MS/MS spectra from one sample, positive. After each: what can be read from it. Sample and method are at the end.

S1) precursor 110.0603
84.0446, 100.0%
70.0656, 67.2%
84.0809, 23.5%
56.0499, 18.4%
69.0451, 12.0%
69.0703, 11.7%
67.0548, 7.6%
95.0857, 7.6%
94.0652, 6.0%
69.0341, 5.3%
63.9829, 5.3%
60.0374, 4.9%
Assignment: The ion is C6H8NO+. It comes off at 43 s.
Fragment ions: 56.0499 = C3H6N+; 67.0548 = C5H7+; 69.0341 = C4H5O+; 84.0446 = C4H6NO+

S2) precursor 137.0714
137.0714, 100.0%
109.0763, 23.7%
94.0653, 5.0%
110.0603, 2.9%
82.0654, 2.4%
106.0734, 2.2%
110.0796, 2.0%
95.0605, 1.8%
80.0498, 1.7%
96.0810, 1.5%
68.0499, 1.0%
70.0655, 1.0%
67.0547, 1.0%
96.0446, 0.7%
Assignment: The ion is C7H9N2O+. It comes off at 51 s.
Fragment ions: 67.0547 = C5H7+; 68.0499 = C4H6N+; 70.0655 = C4H8N+; 80.0498 = C5H6N+; 82.0654 = C5H8N+; 94.0653 = C6H8N+; 95.0605 = C5H7N2+; 109.0763 = C6H9N2+; 110.0603 = C6H8NO+; 137.0714 = C7H9N2O+ (precursor)

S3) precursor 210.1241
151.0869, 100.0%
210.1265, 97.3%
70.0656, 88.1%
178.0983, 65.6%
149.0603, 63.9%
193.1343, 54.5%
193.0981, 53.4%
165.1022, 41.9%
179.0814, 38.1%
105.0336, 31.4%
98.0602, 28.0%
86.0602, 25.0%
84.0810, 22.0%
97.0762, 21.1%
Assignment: Unassigned. It comes off at 48 s.

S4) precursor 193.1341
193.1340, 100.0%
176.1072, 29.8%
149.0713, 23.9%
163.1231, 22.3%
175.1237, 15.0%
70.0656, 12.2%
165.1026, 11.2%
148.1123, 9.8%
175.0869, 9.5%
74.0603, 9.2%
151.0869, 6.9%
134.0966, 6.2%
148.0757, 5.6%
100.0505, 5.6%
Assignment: The ion is C11H17N2O+. It comes off at 52 s.
Fragment ions: 70.0656 = C4H8N+; 74.0603 = C3H8NO+; 134.0966 = C9H12N+; 148.0757 = C9H10NO+; 148.1123 = C10H14N+; 149.0713 = C8H9N2O+; 151.0869 = C8H11N2O+; 163.1231 = C10H15N2+; 165.1026 = C9H13N2O+; 175.1237 = C11H15N2+; 176.1072 = C11H14NO+; 193.1340 = C11H17N2O+ (precursor)

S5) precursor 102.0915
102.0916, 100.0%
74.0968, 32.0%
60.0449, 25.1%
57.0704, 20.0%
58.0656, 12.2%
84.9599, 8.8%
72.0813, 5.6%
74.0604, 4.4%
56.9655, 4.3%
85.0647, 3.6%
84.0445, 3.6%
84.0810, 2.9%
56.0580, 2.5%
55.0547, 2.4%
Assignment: The ion is C5H12NO+. It comes off at 54 s.
Fragment ions: 55.0547 = C4H7+; 57.0704 = C4H9+; 58.0656 = C3H8N+; 60.0449 = C2H6NO+; 72.0813 = C4H10N+; 74.0604 = C3H8NO+; 74.0968 = C4H12N+; 84.0810 = C5H10N+; 85.0647 = C5H9O+; 102.0916 = C5H12NO+ (precursor)

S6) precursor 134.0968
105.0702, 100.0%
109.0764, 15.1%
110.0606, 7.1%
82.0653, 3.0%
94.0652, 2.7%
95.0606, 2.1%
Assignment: The ion is C9H12N+. Possibly formed in the source. It comes off at 50 s.
Fragment ions: 105.0702 = C8H9+

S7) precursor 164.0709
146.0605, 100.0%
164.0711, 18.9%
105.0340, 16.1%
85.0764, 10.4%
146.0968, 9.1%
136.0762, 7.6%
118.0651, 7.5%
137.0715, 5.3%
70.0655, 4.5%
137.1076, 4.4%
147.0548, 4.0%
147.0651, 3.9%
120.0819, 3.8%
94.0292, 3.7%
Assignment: Likely formula C9H9NO2 ([M+H]+, ion C9H10NO2+). It comes off at 42 s.
Fragment ions: 105.0340 = C7H5O+; 118.0651 = C8H8N+; 136.0762 = C8H10NO+; 146.0605 = C9H8NO+; 164.0711 = C9H10NO2+ (precursor)
Chance of each structure for C9H9NO2 [M+H]+: 3-hydroxy-3-methyloxindole, CC1(O)C(=O)Nc2ccccc21 0.09; 1H-azonine-2-carboxylic acid, O=C(O)c1ccccccc[nH]1 0.04; none of these 0.87

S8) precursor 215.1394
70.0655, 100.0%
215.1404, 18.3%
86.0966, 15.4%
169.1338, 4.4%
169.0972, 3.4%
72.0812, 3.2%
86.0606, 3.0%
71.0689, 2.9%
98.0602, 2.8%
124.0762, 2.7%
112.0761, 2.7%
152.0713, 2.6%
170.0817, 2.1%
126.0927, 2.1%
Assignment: C10H18N2O3, [M+H]+: H-Pro-Val-OH or an isomer (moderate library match). CC(C)C(NC(=O)C1CCCN1)C(=O)O. (Organic acids and derivatives > Carboxylic acids and derivatives). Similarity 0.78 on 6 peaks. It comes off at 49 s.
Fragment ions: 70.0655 = C4H8N+; 72.0812 = C4H10N+; 86.0966 = C5H12N+; 169.1338 = C9H17N2O+; 215.1404 = C10H19N2O3+ (precursor)

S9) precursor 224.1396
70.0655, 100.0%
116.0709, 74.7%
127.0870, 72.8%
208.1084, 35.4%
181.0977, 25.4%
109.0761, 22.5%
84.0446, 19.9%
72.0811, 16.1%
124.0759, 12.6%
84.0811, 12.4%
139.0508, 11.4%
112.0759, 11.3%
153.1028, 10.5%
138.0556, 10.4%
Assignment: The ion is C11H18N3O2+. It comes off at 44 s.
Fragment ions: 70.0655 = C4H8N+; 72.0811 = C4H10N+; 84.0446 = C4H6NO+; 84.0811 = C5H10N+; 109.0761 = C6H9N2+; 112.0759 = C6H10NO+; 116.0709 = C5H10NO2+; 124.0759 = C7H10NO+; 127.0870 = C6H11N2O+; 138.0556 = C7H8NO2+; 139.0508 = C6H7N2O2+; 153.1028 = C8H13N2O+; 181.0977 = C9H13N2O2+; 208.1084 = C10H14N3O2+

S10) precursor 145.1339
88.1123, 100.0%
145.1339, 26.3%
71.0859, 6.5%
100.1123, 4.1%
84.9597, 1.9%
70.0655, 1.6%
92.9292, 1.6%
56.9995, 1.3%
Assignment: Likely formula C7H16N2O ([M+H]+, ion C7H17N2O+). Likely class: Carboxylic acids and derivatives. It comes off at 55 s.
Fragment ions: 71.0859 = C5H11+; 88.1123 = C5H14N+; 100.1123 = C6H14N+; 145.1339 = C7H17N2O+ (precursor)

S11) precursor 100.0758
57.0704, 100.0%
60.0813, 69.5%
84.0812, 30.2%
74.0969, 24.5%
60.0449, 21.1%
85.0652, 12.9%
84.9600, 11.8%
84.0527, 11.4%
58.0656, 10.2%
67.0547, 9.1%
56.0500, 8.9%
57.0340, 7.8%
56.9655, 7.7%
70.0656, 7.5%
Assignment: The ion is C5H10NO+. It comes off at 48 s.
Fragment ions: 56.0500 = C3H6N+; 57.0340 = C3H5O+; 57.0704 = C4H9+; 58.0656 = C3H8N+; 60.0449 = C2H6NO+; 70.0656 = C4H8N+
Chance of each structure: Butyl isocyanate, CCCCN=C=O as [M+H]+ 0.08; Cyclopentenone, O=C1C=CCC1 as [M+NH4]+ 0.04; none of these 0.88

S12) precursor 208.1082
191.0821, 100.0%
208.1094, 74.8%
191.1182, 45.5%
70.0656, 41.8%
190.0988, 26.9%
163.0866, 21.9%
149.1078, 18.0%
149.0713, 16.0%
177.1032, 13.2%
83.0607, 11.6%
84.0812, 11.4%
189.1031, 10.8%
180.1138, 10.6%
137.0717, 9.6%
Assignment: The ion is C10H14N3O2+. Possibly an in-source product of S9. It comes off at 41 s.
Fragment ions: 70.0656 = C4H8N+; 83.0607 = C4H7N2+; 84.0812 = C5H10N+; 137.0717 = C7H9N2O+; 149.0713 = C8H9N2O+; 149.1078 = C9H13N2+; 163.0866 = C9H11N2O+; 180.1138 = C9H14N3O+; 190.0988 = C10H12N3O+; 191.0821 = C10H11N2O2+; 208.1094 = C10H14N3O2+ (precursor)

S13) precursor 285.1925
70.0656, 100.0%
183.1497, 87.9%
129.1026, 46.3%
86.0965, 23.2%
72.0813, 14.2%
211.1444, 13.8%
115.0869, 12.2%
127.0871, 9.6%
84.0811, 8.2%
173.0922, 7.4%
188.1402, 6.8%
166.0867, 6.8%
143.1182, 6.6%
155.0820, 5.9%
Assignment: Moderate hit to Melanostatin, CC(C)CC(NC(=O)C1CCCN1)C(=O)NCC(N)=O; C13H24N4O3 as [M+H]+. The formula is firmer than the structure. Compound class: Organic acids and derivatives / Carboxylic acids and derivatives. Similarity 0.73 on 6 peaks. It comes off at 54 s.
Fragment ions: 70.0656 = C4H8N+; 86.0965 = C5H12N+; 143.1182 = C7H15N2O+; 183.1497 = C10H19N2O+; 188.1402 = C8H18N3O2+; 211.1444 = C11H19N2O2+

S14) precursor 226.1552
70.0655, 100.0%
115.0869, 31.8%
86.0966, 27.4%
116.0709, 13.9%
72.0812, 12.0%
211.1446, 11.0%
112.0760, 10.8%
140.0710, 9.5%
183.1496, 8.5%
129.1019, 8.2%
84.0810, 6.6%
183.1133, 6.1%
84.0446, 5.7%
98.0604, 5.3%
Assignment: Ion formula probably C11H20N3O2+. It comes off at 40 s.
Fragment ions: 70.0655 = C4H8N+; 72.0812 = C4H10N+; 84.0446 = C4H6NO+; 84.0810 = C5H10N+; 86.0966 = C5H12N+; 98.0604 = C5H8NO+; 112.0760 = C6H10NO+; 115.0869 = C5H11N2O+; 116.0709 = C5H10NO2+; 129.1019 = C6H13N2O+; 140.0710 = C7H10NO2+; 183.1133 = C9H15N2O2+; 183.1496 = C10H19N2O+

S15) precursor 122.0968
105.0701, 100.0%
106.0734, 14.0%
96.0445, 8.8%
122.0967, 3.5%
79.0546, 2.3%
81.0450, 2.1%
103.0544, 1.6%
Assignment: The ion is C8H12N+. Likely class: Benzene and substituted derivatives. It comes off at 43 s.
Fragment ions: 105.0701 = C8H9+; 122.0967 = C8H12N+ (precursor)

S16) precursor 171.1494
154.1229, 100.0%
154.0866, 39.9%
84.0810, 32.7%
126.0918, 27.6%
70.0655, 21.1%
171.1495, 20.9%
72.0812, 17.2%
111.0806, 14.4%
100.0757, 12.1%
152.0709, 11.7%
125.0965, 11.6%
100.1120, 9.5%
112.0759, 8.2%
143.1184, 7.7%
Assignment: Likely formula C9H18N2O ([M+H]+, ion C9H19N2O+). It comes off at 53 s.
Fragment ions: 70.0655 = C4H8N+; 72.0812 = C4H10N+; 84.0810 = C5H10N+; 100.0757 = C5H10NO+; 100.1120 = C6H14N+; 111.0806 = C7H11O+; 112.0759 = C6H10NO+; 125.0965 = C8H13O+; 126.0918 = C7H12NO+; 143.1184 = C7H15N2O+; 154.1229 = C9H16NO+; 171.1495 = C9H19N2O+ (precursor)

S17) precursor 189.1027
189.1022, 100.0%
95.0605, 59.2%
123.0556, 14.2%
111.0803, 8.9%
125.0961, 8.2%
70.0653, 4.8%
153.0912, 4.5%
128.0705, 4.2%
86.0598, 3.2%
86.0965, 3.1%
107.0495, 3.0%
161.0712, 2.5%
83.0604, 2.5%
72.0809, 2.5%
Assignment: Ion formula probably C11H13N2O+. It comes off at 44 s.
Fragment ions: 70.0653 = C4H8N+; 83.0604 = C4H7N2+; 86.0598 = C4H8NO+; 95.0605 = C5H7N2+; 107.0495 = C7H7O+; 111.0803 = C7H11O+; 123.0556 = C6H7N2O+; 161.0712 = C9H9N2O+; 189.1022 = C11H13N2O+ (precursor)

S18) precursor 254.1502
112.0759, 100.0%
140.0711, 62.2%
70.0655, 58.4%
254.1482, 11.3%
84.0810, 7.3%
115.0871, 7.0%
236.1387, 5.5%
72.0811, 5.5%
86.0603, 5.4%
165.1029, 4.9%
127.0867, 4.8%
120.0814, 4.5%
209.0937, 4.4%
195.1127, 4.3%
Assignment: Likely formula C12H19N3O3 ([M+H]+, ion C12H20N3O3+). Likely class: Carboxylic acids and derivatives. It comes off at 41 s.
Fragment ions: 70.0655 = C4H8N+; 72.0811 = C4H10N+; 84.0810 = C5H10N+; 86.0603 = C4H8NO+; 112.0759 = C6H10NO+; 115.0871 = C5H11N2O+; 120.0814 = C8H10N+; 127.0867 = C6H11N2O+; 140.0711 = C7H10NO2+; 165.1029 = C9H13N2O+; 195.1127 = C10H15N2O2+; 254.1482 = C12H20N3O3+ (precursor)
Chance of each structure for C12H19N3O3 [M+H]+: CC(=O)N1CCCC1C(=O)N1CCCC1C(N)=O 0.49; CC=C(NC(=O)C1CCCN1C(C)=O)C(=O)NC 0.03; none of these 0.48

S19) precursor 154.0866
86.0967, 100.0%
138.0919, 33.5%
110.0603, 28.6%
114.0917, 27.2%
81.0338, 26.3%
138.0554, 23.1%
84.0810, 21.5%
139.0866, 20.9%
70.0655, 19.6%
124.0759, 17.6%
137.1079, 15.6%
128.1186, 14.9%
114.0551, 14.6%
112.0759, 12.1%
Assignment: The ion is C8H12NO2+. It comes off at 52 s.
Fragment ions: 70.0655 = C4H8N+; 81.0338 = C5H5O+; 84.0810 = C5H10N+; 110.0603 = C6H8NO+; 112.0759 = C6H10NO+; 114.0551 = C5H8NO2+; 124.0759 = C7H10NO+; 138.0554 = C7H8NO2+

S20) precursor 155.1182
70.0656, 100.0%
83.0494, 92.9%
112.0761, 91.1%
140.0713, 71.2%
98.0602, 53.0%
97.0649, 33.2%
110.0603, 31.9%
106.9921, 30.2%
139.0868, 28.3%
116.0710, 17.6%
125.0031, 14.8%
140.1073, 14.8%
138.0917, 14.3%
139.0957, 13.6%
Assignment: The ion is C8H15N2O+. It comes off at 41 s.
Fragment ions: 70.0656 = C4H8N+; 83.0494 = C5H7O+; 97.0649 = C6H9O+; 98.0602 = C5H8NO+; 110.0603 = C6H8NO+; 112.0761 = C6H10NO+; 138.0917 = C8H12NO+; 139.0868 = C7H11N2O+

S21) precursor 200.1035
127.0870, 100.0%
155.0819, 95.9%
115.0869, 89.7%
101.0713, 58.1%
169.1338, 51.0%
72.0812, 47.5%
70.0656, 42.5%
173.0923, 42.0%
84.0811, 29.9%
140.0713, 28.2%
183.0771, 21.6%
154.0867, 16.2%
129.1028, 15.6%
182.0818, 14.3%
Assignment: Likely formula C8H13N3O3 ([M+H]+, ion C8H14N3O3+). It comes off at 47 s.
Fragment ions: 70.0656 = C4H8N+; 72.0812 = C4H10N+; 84.0811 = C5H10N+; 101.0713 = C4H9N2O+; 115.0869 = C5H11N2O+; 127.0870 = C6H11N2O+; 129.1028 = C6H13N2O+; 140.0713 = C7H10NO2+; 155.0819 = C7H11N2O2+; 173.0923 = C7H13N2O3+; 183.0771 = C8H11N2O3+

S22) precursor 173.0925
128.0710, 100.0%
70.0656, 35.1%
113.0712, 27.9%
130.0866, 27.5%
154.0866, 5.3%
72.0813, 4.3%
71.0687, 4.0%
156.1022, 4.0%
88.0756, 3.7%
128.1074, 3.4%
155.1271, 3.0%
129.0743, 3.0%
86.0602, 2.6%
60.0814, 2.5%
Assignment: Likely formula C7H12N2O3 ([M+H]+, ion C7H13N2O3+). Likely class: Carboxylic acids and derivatives. It comes off at 51 s.
Fragment ions: 70.0656 = C4H8N+; 72.0813 = C4H10N+; 113.0712 = C5H9N2O+; 128.0710 = C6H10NO2+; 130.0866 = C6H12NO2+
Chance of each structure for C7H12N2O3 [M+H]+: methyl (2S)-1-carbamoylpyrrolidine-2-carboxylate, COC(=O)C1CCCN1C(N)=O 0.37; none of these 0.63

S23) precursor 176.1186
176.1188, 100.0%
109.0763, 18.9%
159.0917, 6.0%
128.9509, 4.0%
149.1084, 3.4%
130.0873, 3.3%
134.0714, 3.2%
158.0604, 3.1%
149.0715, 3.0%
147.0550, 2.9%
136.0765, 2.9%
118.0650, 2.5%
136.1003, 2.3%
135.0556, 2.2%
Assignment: The ion is C10H14N3+. It comes off at 53 s.
Fragment ions: 109.0763 = C6H9N2+; 118.0650 = C8H8N+; 134.0714 = C7H8N3+; 136.1003 = C8H12N2+•; 149.1084 = C9H13N2+; 159.0917 = C10H11N2+; 176.1188 = C10H14N3+ (precursor)

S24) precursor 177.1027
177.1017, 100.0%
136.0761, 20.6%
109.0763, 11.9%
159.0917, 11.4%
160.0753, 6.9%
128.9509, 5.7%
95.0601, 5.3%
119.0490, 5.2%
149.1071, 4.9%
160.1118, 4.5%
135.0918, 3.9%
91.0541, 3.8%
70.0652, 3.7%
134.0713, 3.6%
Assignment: The ion is C10H13N2O+. Possibly formed in the source. It comes off at 50 s.
Fragment ions: 70.0652 = C4H8N+; 91.0541 = C7H7+; 95.0601 = C5H7N2+; 109.0763 = C6H9N2+; 119.0490 = C8H7O+; 135.0918 = C8H11N2+; 136.0761 = C8H10NO+; 149.1071 = C9H13N2+; 159.0917 = C10H11N2+; 160.0753 = C10H10NO+; 177.1017 = C10H13N2O+ (precursor)

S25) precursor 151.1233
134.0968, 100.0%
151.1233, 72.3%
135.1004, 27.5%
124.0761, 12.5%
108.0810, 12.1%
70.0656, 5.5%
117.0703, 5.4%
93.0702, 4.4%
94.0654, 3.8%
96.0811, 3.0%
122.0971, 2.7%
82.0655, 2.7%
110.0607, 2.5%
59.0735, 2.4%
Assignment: The ion is C9H15N2+. It comes off at 52 s.
Fragment ions: 70.0656 = C4H8N+; 93.0702 = C7H9+; 108.0810 = C7H10N+; 134.0968 = C9H12N+; 151.1233 = C9H15N2+ (precursor)

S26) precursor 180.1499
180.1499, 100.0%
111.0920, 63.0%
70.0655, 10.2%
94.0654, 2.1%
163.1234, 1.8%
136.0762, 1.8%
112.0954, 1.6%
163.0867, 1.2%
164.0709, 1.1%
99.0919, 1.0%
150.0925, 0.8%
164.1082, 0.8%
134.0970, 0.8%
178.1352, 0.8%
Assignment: The ion is C10H18N3+. It comes off at 50 s.
Fragment ions: 70.0655 = C4H8N+; 111.0920 = C6H11N2+; 180.1499 = C10H18N3+ (precursor)

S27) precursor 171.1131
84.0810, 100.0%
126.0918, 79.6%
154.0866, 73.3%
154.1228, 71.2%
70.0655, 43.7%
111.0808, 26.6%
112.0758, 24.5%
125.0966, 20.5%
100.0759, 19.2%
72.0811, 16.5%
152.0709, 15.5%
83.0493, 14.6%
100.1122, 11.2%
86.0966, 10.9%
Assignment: The ion is C8H15N2O2+. It comes off at 55 s.
Fragment ions: 70.0655 = C4H8N+; 72.0811 = C4H10N+; 83.0493 = C5H7O+; 84.0810 = C5H10N+; 86.0966 = C5H12N+; 100.0759 = C5H10NO+; 100.1122 = C6H14N+; 111.0808 = C7H11O+; 112.0758 = C6H10NO+; 126.0918 = C7H12NO+; 154.0866 = C8H12NO2+

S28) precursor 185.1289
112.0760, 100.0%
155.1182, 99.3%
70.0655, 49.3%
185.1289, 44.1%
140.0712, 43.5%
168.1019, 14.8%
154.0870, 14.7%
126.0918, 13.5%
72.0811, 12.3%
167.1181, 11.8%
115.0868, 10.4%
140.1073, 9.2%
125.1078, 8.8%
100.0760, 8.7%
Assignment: The ion is C9H17N2O2+. It comes off at 44 s.
Fragment ions: 70.0655 = C4H8N+; 72.0811 = C4H10N+; 100.0760 = C5H10NO+; 112.0760 = C6H10NO+; 115.0868 = C5H11N2O+; 125.1078 = C7H13N2+; 126.0918 = C7H12NO+; 140.0712 = C7H10NO2+; 140.1073 = C8H14NO+; 154.0870 = C8H12NO2+; 155.1182 = C8H15N2O+; 167.1181 = C9H15N2O+; 168.1019 = C9H14NO2+; 185.1289 = C9H17N2O2+ (precursor)

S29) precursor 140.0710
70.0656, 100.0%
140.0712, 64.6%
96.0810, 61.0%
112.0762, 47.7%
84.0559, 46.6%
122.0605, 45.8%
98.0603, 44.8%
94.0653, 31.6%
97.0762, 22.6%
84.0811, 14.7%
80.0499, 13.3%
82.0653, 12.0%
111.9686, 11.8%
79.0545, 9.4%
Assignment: The ion is C7H10NO2+. It comes off at 51 s.
Fragment ions: 70.0656 = C4H8N+; 79.0545 = C6H7+; 80.0499 = C5H6N+; 82.0653 = C5H8N+; 84.0811 = C5H10N+; 94.0653 = C6H8N+; 96.0810 = C6H10N+; 98.0603 = C5H8NO+; 112.0762 = C6H10NO+; 122.0605 = C7H8NO+; 140.0712 = C7H10NO2+ (precursor)

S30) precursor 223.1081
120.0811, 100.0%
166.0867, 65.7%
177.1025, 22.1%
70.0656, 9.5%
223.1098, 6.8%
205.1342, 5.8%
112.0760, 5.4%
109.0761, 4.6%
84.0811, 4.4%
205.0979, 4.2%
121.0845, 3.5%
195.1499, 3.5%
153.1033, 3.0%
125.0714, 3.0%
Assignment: [M+H]+ of C11H14N2O3. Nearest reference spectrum Glycyl-L-phenylalanine, NCC(=O)NC(Cc1ccccc1)C(=O)O; the fit is partial, so an isomer is as likely. (Carboxylic acids and derivatives). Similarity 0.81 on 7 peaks. It comes off at 53 s.
Fragment ions: 120.0811 = C8H10N+; 166.0867 = C9H12NO2+; 177.1025 = C10H13N2O+; 205.0979 = C11H13N2O2+; 223.1098 = C11H15N2O3+ (precursor)

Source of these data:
Organism or sample type: Homo sapiens
Mass spectrometer: Q Exactive
Material: tooth crown (enamel and dentin)
Method: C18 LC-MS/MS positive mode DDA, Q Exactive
Treatment: hydrogen peroxide bleaching
Project: phase 3 300 human teeth samples
MassIVE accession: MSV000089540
